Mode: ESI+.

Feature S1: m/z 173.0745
[117.0117,17] (C3H5N2OS+),
[145.0430,61] (C5H9N2OS+),
[173.0745,100] (C7H13N2OS+ (precursor))
Which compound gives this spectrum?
Ion C7H13N2OS+, likely [M+H]+ of C7H12N2OS; structure open. RT = 1.0 min

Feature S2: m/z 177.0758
[75.0443,13] (C3H7O2+),
[81.0337,11] (C5H5O+),
[85.0285,100] (C4H5O2+),
[87.0441,22] (C4H7O2+),
[97.0285,18] (C5H5O2+),
[99.0441,40] (C5H7O2+),
[101.0234,4] (C4H5O3+),
[105.0547,4] (C4H9O3+),
[109.0285,12] (C6H5O2+),
[113.0597,6] (C6H9O2+),
[127.0390,22] (C6H7O3+),
[145.0496,5] (C6H9O4+),
[149.0234,5],
[159.0652,4] (C7H11O4+)
Annotation?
Composition C7H13O5+; not identified further. May be an in-source fragment. RT = 1.0 min

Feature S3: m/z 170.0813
[82.0653,18] (C5H8N+),
[83.0493,46] (C5H7O+),
[84.0446,35] (C4H6NO+),
[86.0602,13] (C4H8NO+),
[89.0598,7] (C4H9O2+),
[98.0601,9] (C5H8NO+),
[110.0601,30] (C6H8NO+),
[111.0441,67] (C6H7O2+),
[126.0550,9] (C6H8NO2+),
[128.0707,100] (C6H10NO2+),
[138.0914,53],
[152.0707,14] (C8H10NO2+),
[153.1012,8],
[170.0816,17] (C8H12NO3+ (precursor))
Best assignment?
Composition C8H12NO3+; not identified further. May be an in-source fragment. RT = 1.0 min

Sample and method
Source given for the study: environmental samples
Instrument: Q Exactive
Study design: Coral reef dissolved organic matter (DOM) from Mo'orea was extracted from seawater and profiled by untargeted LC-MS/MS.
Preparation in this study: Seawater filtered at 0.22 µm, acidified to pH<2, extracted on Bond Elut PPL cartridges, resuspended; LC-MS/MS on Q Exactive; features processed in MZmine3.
Material: seawater DOM (PPL extract)
Setting: coral reef, Mo'orea
Method: Q Exactive LC-MS/MS, PPL extract
Title: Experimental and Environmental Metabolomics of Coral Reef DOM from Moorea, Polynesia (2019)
